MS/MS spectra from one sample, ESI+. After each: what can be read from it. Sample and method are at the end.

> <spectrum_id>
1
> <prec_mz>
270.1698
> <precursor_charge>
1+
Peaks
270.171 <14> C14H24NO4+ (precursor)
253.144 <100> C14H21O4+ (NH3 lost)
235.170 <3>
235.133 <19> C14H19O3+ (H2O + NH3 lost)
217.122 <20> C14H17O2+ (2 H2O + NH3 lost)
207.138 <3>
195.102 <4>
193.122 <3>
179.070 <8>
177.091 <4>
167.107 <7> C10H15O2+ (C4H9NO2 lost)
161.133 <19> C12H17+ (C2H7NO4 lost)
149.133 <3>
137.096 <7> C9H13O+ (C5H11NO3 lost)
123.081 <11> C8H11O+ (C6H13NO3 lost)
121.102 <15> C9H13+ (C5H11NO4 lost)
109.102 <3>
Result: Likely formula C14H20O4 ([M+NH4]+, ion C14H24NO4+). Eluted at 8.9 min.
Ranked candidates for C14H20O4 [M+NH4]+: 13% CC1CCC2CC(=O)OC3OC4(C)CCC1C23O4; 3% Talaperoxide d, CC1(C)CCC(=O)C2(C)OOC3CC12CCC3=O; 84% other

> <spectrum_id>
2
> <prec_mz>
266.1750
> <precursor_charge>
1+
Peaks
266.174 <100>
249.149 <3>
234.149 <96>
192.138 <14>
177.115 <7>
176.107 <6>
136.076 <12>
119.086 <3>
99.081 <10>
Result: Not annotated. Eluted at 8.4 min.

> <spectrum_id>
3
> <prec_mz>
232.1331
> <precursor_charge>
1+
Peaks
232.133 <33> C14H18NO2+ (precursor)
214.123 <8> C14H16NO+ (H2O lost)
204.102 <15> C12H14NO2+ (C2H4 lost)
186.092 <69> C12H12NO+ (C2H6O lost)
172.112 <9> C12H14N+ (C2H4O2 lost)
158.097 <24> C11H12N+ (C3H6O2 lost)
146.060 <100> C9H8NO+ (C5H10O lost)
139.075 <3>
111.044 <63> C6H7O2+ (C8H11N lost)
94.066 <6> C6H8N+ (C8H10O2 lost)
Result: Likely formula C14H17NO2 ([M+H]+, ion C14H18NO2+). Eluted at 8.6 min.

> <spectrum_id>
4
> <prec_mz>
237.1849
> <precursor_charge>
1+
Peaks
237.185 <15> C15H25O2+ (precursor)
219.175 <5> C15H23O+ (H2O lost)
201.164 <6> C15H21+ (2 H2O lost)
177.128 <4>
159.117 <8> C12H15+ (C3H10O2 lost)
155.107 <24> C9H15O2+ (C6H10 lost)
151.112 <100> C10H15O+ (C5H10O lost)
147.117 <6> C11H15+ (C4H10O2 lost)
145.101 <24>
143.107 <15> C8H15O2+ (C7H10 lost)
139.112 <8> C9H15O+ (C6H10O lost)
133.101 <40> C10H13+ (C5H12O2 lost)
127.112 <75> C8H15O+ (C7H10O lost)
125.096 <11> C8H13O+ (C7H12O lost)
123.117 <11> C9H15+ (C6H10O2 lost)
123.081 <5> C8H11O+ (C7H14O lost)
121.102 <8> C9H13+ (C6H12O2 lost)
119.086 <9> C9H11+ (C6H14O2 lost)
109.102 <17> C8H13+ (C7H12O2 lost)
109.065 <20> C7H9O+ (C8H16O lost)
107.086 <16> C8H11+ (C7H14O2 lost)
105.070 <13> C8H9+ (C7H16O2 lost)
99.081 <10> C6H11O+ (C9H14O lost)
95.086 <7> C7H11+ (C8H14O2 lost)
95.050 <4>
93.070 <11> C7H9+ (C8H16O2 lost)
85.029 <4>
81.071 <19> C6H9+ (C9H16O2 lost)
Result: Ion formula C15H25O2+; adduct and structure open. Eluted at 8.8 min.

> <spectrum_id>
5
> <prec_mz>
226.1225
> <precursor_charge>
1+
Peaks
226.123 <100> C15H16NO+ (precursor)
185.023 <3>
162.007 <11>
152.031 <4>
148.076 <22> C9H10NO+ (C6H6 lost)
143.997 <4>
120.081 <10> C8H10N+ (C7H6O lost)
105.034 <92> C7H5O+ (C8H11N lost)
84.960 <8>
Result: Likely formula C15H15NO ([M+H]+, ion C15H16NO+). Eluted at 8.9 min.

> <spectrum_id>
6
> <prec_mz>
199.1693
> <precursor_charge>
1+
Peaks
199.166 <13>
181.158 <4> C12H21O+ (H2O lost)
163.148 <100> C12H19+ (2 H2O lost)
158.154 <7>
158.003 <3>
139.112 <7> C9H15O+ (C3H8O lost)
137.133 <4> C10H17+ (C2H6O2 lost)
135.117 <19> C10H15+ (C2H8O2 lost)
125.096 <8> C8H13O+ (C4H10O lost)
125.003 <4>
123.117 <62> C9H15+ (C3H8O2 lost)
121.101 <64> C9H13+ (C3H10O2 lost)
111.117 <4>
111.081 <4>
109.102 <9> C8H13+ (C4H10O2 lost)
107.086 <72> C8H11+ (C4H12O2 lost)
100.076 <6>
99.081 <9> C6H11O+ (C6H12O lost)
97.102 <6> C7H13+ (C5H10O2 lost)
97.065 <4> C6H9O+ (C6H14O lost)
95.086 <29> C7H11+ (C5H12O2 lost)
93.070 <37> C7H9+ (C5H14O2 lost)
91.055 <4>
85.065 <14> C5H9O+ (C7H14O lost)
83.086 <15> C6H11+ (C6H12O2 lost)
81.071 <77> C6H9+ (C6H14O2 lost)
79.055 <10> C6H7+ (C6H16O2 lost)
Result: Ion formula C12H23O2+; adduct and structure open. Eluted at 8.5 min.

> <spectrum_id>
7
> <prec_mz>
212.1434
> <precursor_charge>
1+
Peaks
212.144 <53> C15H18N+ (precursor)
147.990 <9>
129.979 <3>
121.089 <100> C8H11N+•
120.081 <48> C8H10N+ (C7H8 lost)
106.964 <4>
91.055 <77> C7H7+ (C8H11N lost)
88.953 <17>
Result: Likely formula C15H17N ([M+H]+, ion C15H18N+). Likely class: Benzene and substituted derivatives. Eluted at 8.6 min.
Ranked candidates: 8% N-benzyl-N-ethylaniline, CCN(Cc1ccccc1)c1ccccc1 as [M+H]+; 4% benzyl-dimethyl-phenylazanium, C[N+](C)(Cc1ccccc1)c1ccccc1 as [M]+; 88% other

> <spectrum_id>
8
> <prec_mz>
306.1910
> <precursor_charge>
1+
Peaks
257.138 <29> C13H21O5+ (CH7NO lost)
229.144 <30> C12H21O4+ (C2H7NO2 lost)
197.117 <12> C11H17O3+ (C3H11NO3 lost)
179.106 <3>
169.122 <100> C10H17O2+ (C4H11NO4 lost)
165.091 <14> C10H13O2+ (C4H15NO4 lost)
137.096 <20> C9H13O+ (C5H15NO5 lost)
109.102 <20> C8H13+ (C6H15NO6 lost)
Result: Ion formula C14H28NO6+; adduct and structure open. Eluted at 8.8 min.

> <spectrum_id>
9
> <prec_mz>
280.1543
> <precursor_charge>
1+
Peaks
239.144 <5>
239.089 <4>
157.123 <9> C9H17O2+ (C6H5NO2 lost)
150.026 <26>
149.023 <21> C8H5O3+ (C7H17NO lost)
133.065 <100> C9H9O+ (C6H13NO3 lost)
Result: Ion formula C15H22NO4+; adduct and structure open. Eluted at 8.8 min.

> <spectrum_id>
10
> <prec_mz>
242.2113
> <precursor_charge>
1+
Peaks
242.211 <32> C14H28NO2+ (precursor)
225.149 <11>
224.173 <30>
207.175 <19> C14H23O+ (H2O + NH3 lost)
207.140 <10>
199.136 <9>
189.164 <50> C14H21+ (2 H2O + NH3 lost)
188.151 <11>
179.180 <26> C13H23+ (CH5NO2 lost)
178.167 <12>
177.981 <15>
165.091 <11>
164.152 <8>
161.133 <8> C12H17+ (C2H11NO2 lost)
159.970 <15>
148.121 <9>
147.117 <16> C11H15+ (C3H13NO2 lost)
141.164 <9> C10H21+ (C4H7NO2 lost)
137.132 <13> C10H17+ (C4H11NO2 lost)
133.101 <15> C10H13+ (C4H15NO2 lost)
125.097 <11> C8H13O+ (C6H15NO lost)
123.117 <35> C9H15+ (C5H13NO2 lost)
121.101 <15> C9H13+ (C5H15NO2 lost)
111.081 <12> C7H11O+ (C7H17NO lost)
109.102 <76> C8H13+ (C6H15NO2 lost)
107.086 <22> C8H11+ (C6H17NO2 lost)
99.081 <8> C6H11O+ (C8H17NO lost)
97.102 <39> C7H13+ (C7H15NO2 lost)
96.090 <8>
95.086 <100> C7H11+ (C7H17NO2 lost)
93.070 <12> C7H9+ (C7H19NO2 lost)
83.086 <57> C6H11+ (C8H17NO2 lost)
81.071 <53> C6H9+ (C8H19NO2 lost)
Result: Ion formula C14H28NO2+; adduct and structure open. Eluted at 8.5 min.

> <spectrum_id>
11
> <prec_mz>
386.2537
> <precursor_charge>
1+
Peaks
313.165 <17> C16H25O6+ (C4H11N lost)
263.164 <21>
207.102 <100> C12H15O3+ (C8H21NO3 lost)
177.127 <50> C12H17O+
163.075 <11> C10H11O2+
133.086 <3>
121.065 <30> C8H9O+
87.045 <33> C4H7O2+
Result: Ion formula C20H36NO6+; adduct and structure open. Likely class: Benzene and substituted derivatives. Eluted at 8.8 min.

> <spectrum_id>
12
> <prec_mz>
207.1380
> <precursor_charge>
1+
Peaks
207.138 <100> C13H19O2+ (precursor)
189.128 <12> C13H17O+ (H2O lost)
189.091 <2>
179.143 <2> C12H19O+ (CO lost)
179.106 <2>
175.111 <2> C12H15O+ (CH4O lost)
171.117 <2> C13H15+ (2 H2O lost)
165.127 <8> C11H17O+ (C2H2O lost)
165.091 <4> C10H13O2+ (C3H6 lost)
161.133 <5> C12H17+ (CH2O2 lost)
161.096 <2> C11H13O+ (C2H6O lost)
157.086 <6>
153.091 <3> C9H13O2+ (C4H6 lost)
151.112 <41> C10H15O+ (C3H4O lost)
151.076 <2>
149.096 <2> C10H13O+ (C3H6O lost)
147.117 <4> C11H15+ (C2H4O2 lost)
147.080 <4> C10H11O+ (C3H8O lost)
139.075 <11> C8H11O2+ (C5H8 lost)
133.101 <8> C10H13+ (C3H6O2 lost)
123.117 <9> C9H15+ (C4H4O2 lost)
123.081 <15> C8H11O+ (C5H8O lost)
121.101 <2> C9H13+ (C4H6O2 lost)
121.065 <2> C8H9O+ (C5H10O lost)
119.086 <5> C9H11+ (C4H8O2 lost)
111.081 <7> C7H11O+ (C6H8O lost)
109.101 <4> C8H13+ (C5H6O2 lost)
109.065 <2> C7H9O+ (C6H10O lost)
107.086 <4> C8H11+ (C5H8O2 lost)
105.070 <3> C8H9+ (C5H10O2 lost)
95.086 <14> C7H11+ (C6H8O2 lost)
93.070 <13> C7H9+ (C6H10O2 lost)
91.055 <3> C7H7+ (C6H12O2 lost)
85.029 <7> C4H5O2+ (C9H14 lost)
83.050 <2> C5H7O+ (C8H12O lost)
81.071 <3> C6H9+ (C7H10O2 lost)
Result: Ion formula C13H19O2+; adduct and structure open. Eluted at 8.4 min.

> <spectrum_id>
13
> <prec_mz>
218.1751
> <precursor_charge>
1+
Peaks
201.149 <8> C11H21O3+ (NH3 lost)
187.133 <100> C10H19O3+ (CH5N lost)
169.122 <12> C10H17O2+ (CH7NO lost)
151.112 <9> C10H15O+ (CH9NO2 lost)
141.128 <4> C9H17O+ (C2H7NO2 lost)
133.101 <26> C10H13+ (CH11NO3 lost)
123.117 <61> C9H15+ (C2H9NO3 lost)
111.081 <4>
109.102 <4> C8H13+ (C3H11NO3 lost)
93.070 <8> C7H9+ (C4H15NO3 lost)
83.086 <9> C6H11+ (C5H13NO3 lost)
81.071 <16> C6H9+ (C5H15NO3 lost)
Result: Ion formula C11H24NO3+; adduct and structure open. Eluted at 8.4 min.

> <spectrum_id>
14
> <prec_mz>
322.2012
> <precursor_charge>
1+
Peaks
322.202 <14> C18H28NO4+ (precursor)
305.175 <25> C18H25O4+ (NH3 lost)
287.164 <100> C18H23O3+ (H2O + NH3 lost)
269.153 <6> C18H21O2+ (2 H2O + NH3 lost)
241.159 <6> C17H21O+ (CH7NO3 lost)
227.143 <7> C16H19O+ (C2H9NO3 lost)
189.127 <4> C13H17O+ (C5H11NO3 lost)
187.112 <8> C13H15O+ (C5H13NO3 lost)
173.097 <4>
119.086 <9> C9H11+
83.050 <5>
Result: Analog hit: Psilostachyin B | C=C1C(=O)OC2C1CCC(C)=C1CCC(=O)OC12C | [M+NH4]+ | delta +42.0470 | +C3H6. (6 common, 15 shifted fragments) Ion C18H28NO4+, neutral C18H24O4. Treat the relationship as a lead only. Eluted at 8.5 min.

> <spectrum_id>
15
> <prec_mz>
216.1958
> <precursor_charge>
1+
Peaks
216.196 <4> C12H26NO2+ (precursor)
199.169 <100> C12H23O2+ (NH3 lost)
198.186 <4> C12H24NO+ (H2O lost)
181.159 <9> C12H21O+ (H2O + NH3 lost)
163.148 <90> C12H19+ (2 H2O + NH3 lost)
139.112 <4>
137.132 <5> C10H17+ (C2H9NO2 lost)
135.117 <8> C10H15+ (C2H11NO2 lost)
125.096 <4>
123.117 <36> C9H15+ (C3H11NO2 lost)
121.101 <22> C9H13+ (C3H13NO2 lost)
111.117 <3>
107.086 <29> C8H11+ (C4H15NO2 lost)
99.081 <7> C6H11O+ (C6H15NO lost)
97.102 <5> C7H13+ (C5H13NO2 lost)
95.086 <15> C7H11+ (C5H15NO2 lost)
93.070 <11> C7H9+ (C5H17NO2 lost)
85.065 <10> C5H9O+ (C7H17NO lost)
83.086 <7> C6H11+ (C6H15NO2 lost)
81.070 <31> C6H9+ (C6H17NO2 lost)
Result: Ion formula C12H26NO2+; adduct and structure open. Eluted at 8.5 min.

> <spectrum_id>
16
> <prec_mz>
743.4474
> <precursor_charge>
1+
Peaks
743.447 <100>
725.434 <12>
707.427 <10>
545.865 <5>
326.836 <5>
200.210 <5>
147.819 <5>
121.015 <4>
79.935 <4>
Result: No annotation. Eluted at 8.7 min.

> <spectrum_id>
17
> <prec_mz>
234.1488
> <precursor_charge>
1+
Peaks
234.149 <65> C14H20NO2+ (precursor)
219.125 <9>
174.128 <100> C12H16N+ (C2H4O2 lost)
160.112 <8> C11H14N+ (C3H6O2 lost)
134.096 <16> C9H12N+ (C5H8O2 lost)
Result: Ion formula C14H20NO2+; adduct and structure open. Eluted at 8.9 min.

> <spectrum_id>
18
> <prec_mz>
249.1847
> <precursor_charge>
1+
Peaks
249.185 <100> C16H25O2+ (precursor)
231.175 <10> C16H23O+ (H2O lost)
221.190 <16> C15H25O+ (CO lost)
213.164 <10> C16H21+ (2 H2O lost)
207.174 <6> C14H23O+ (C2H2O lost)
203.180 <21> C15H23+ (CH2O2 lost)
190.123 <8>
189.164 <25> C14H21+ (C2H4O2 lost)
189.111 <5>
177.164 <11> C13H21+ (C3H4O2 lost)
174.011 <2>
173.011 <4>
171.116 <2> C13H15+ (C3H10O2 lost)
165.127 <5> C11H17O+ (C5H8O lost)
163.148 <23> C12H19+ (C4H6O2 lost)
161.133 <9> C12H17+ (C4H8O2 lost)
161.059 <2>
157.102 <3>
151.112 <2> C10H15O+ (C6H10O lost)
149.132 <5> C11H17+ (C5H8O2 lost)
147.117 <16> C11H15+ (C5H10O2 lost)
145.101 <3> C11H13+ (C5H12O2 lost)
143.997 <4>
135.117 <4> C10H15+ (C6H10O2 lost)
133.102 <14> C10H13+ (C6H12O2 lost)
123.117 <3> C9H15+ (C7H10O2 lost)
123.081 <3> C8H11O+ (C8H14O lost)
121.101 <8> C9H13+ (C7H12O2 lost)
119.086 <5> C9H11+ (C7H14O2 lost)
109.102 <5> C8H13+ (C8H12O2 lost)
107.086 <10> C8H11+ (C8H14O2 lost)
95.086 <8> C7H11+ (C9H14O2 lost)
93.070 <2> C7H9+ (C9H16O2 lost)
84.960 <4>
83.086 <2> C6H11+ (C10H14O2 lost)
81.070 <3> C6H9+ (C10H16O2 lost)
Result: Ion formula C16H25O2+; adduct and structure open. Eluted at 8.9 min.

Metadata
Source given for the study: environmental samples
Acquired on: Q Exactive
Study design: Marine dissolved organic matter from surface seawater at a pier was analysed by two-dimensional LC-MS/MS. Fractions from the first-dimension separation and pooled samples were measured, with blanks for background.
Run details: method: acidic mobile phase; material: seawater dissolved organic matter; setting: surface seawater, pier
Project: 2D-DOM I
